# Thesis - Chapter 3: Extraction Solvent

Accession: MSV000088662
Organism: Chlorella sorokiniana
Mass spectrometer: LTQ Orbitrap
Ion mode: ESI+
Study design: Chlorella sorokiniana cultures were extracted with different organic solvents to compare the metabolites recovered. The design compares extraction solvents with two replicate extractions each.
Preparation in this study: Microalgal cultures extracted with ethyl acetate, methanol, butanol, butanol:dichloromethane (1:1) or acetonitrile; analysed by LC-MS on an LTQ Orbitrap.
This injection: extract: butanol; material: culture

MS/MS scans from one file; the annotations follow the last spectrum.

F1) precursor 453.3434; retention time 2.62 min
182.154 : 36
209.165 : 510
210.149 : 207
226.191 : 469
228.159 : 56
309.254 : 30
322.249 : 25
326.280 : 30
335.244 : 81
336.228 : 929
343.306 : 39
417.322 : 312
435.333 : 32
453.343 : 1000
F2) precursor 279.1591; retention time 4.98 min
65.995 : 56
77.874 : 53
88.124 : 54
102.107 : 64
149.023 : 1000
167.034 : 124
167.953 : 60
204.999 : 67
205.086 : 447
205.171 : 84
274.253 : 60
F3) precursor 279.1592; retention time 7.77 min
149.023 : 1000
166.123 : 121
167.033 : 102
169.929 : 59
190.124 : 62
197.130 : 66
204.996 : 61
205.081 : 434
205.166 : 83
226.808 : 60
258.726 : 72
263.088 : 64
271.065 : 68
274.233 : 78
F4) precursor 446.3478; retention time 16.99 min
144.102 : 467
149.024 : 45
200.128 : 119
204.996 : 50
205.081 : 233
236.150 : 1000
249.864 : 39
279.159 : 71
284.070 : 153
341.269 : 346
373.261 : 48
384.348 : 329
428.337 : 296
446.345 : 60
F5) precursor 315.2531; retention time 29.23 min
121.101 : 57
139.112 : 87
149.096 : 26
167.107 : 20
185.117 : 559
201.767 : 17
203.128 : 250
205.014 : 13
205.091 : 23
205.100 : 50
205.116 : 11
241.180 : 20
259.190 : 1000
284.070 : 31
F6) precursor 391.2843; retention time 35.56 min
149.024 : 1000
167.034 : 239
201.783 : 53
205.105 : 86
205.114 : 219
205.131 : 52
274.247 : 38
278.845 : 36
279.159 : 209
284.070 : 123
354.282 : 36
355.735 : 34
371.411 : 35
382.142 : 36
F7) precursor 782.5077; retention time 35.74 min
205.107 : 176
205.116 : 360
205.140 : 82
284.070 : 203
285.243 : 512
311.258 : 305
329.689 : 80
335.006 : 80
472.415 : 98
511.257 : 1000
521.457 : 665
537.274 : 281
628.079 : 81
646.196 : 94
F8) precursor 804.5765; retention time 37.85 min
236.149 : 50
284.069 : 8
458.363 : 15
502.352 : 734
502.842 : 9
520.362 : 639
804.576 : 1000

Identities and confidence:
F1 (453.3434): Ion formula probably C24H45N4O4+.
Peak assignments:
- 209.165 C12H21N2O+
- 210.149 C12H20NO2+
- 226.191 C12H24N3O+
- 228.159 C12H22NO3+
- 335.244 C18H31N4O2+
- 336.228 C18H30N3O3+
- 343.306 C18H39N4O2+
- 417.322 C24H41N4O2+ loss of 2 H2O
- 453.343 precursor
F2 (279.1591): Likely formula C16H22O4 ([M+H]+, ion C16H23O4+). Likely class: Benzene and substituted derivatives.
Peak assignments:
- 149.023 C8H5O3+
- 167.034 C8H7O4+
- 205.086 C12H13O3+ loss of C4H10O
F3 (279.1592): Likely formula C16H22O4 ([M+H]+, ion C16H23O4+). Likely class: Benzene and substituted derivatives.
Peak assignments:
- 149.023 C8H5O3+
- 167.033 C8H7O4+
Ranked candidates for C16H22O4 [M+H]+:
- 0.34 Dibutyl phthalate, CCCCOC(=O)c1ccccc1C(=O)OCCCC
- 0.04 Diisobutyl phthalate, CC(C)COC(=O)c1ccccc1C(=O)OCC(C)C
- 0.62 something else
F4 (446.3478): LDGTS 14:0, C24H47NO6, [M+H]+; lyso-DGTS or lyso-DGTA betaine lipid by its class-specific fragments.
Peak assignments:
- 144.102 C7H14NO2+
- 149.024 C8H5O3+
- 200.128 C10H18NO3+
- 236.150 C10H22NO5+
- 341.269 C20H37O4+
- 384.348 C23H46NO3+ loss of CH2O3
- 428.337 C24H46NO5+ loss of H2O
- 446.345 precursor
F5 (315.2531): [M+H]+ of Dibutyl sebacate (C18H34O4); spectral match. CCCCOC(=O)CCCCCCCCC(=O)OCCCC. Compound class: Fatty Acyls.
Peak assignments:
- 121.101 C9H13+
- 139.112 C9H15O+
- 149.096 C10H13O+
- 167.107 C10H15O2+
- 185.117 C10H17O3+
- 203.128 C10H19O4+
- 241.180 C14H25O3+ loss of C4H10O
- 259.190 C14H27O4+ loss of C4H8
F6 (391.2843): Likely formula C24H38O4 ([M+H]+, ion C24H39O4+). Likely class: Benzene and substituted derivatives.
Peak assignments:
- 149.024 C8H5O3+
- 167.034 C8H7O4+
- 279.159 C16H23O4+
F7 (782.5077): Lipid: SQDG 14:0_16:1 (C39H72O12S, [M+NH4]+). Double-bond positions are not determined.
Peak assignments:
- 205.107 C9H17O5+
- 285.243 C17H33O3+
- 311.258 C19H35O3+
- 511.257 C23H43O10S+
- 521.457 C33H61O4+
- 537.274 C25H45O10S+
F8 (804.5765): Likely formula C50H77NO7 ([M+H]+, ion C50H78NO7+).
Peak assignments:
- 236.149 C10H22NO5+
- 502.352 C30H48NO5+
- 520.362 C30H50NO6+
- 804.576 precursor
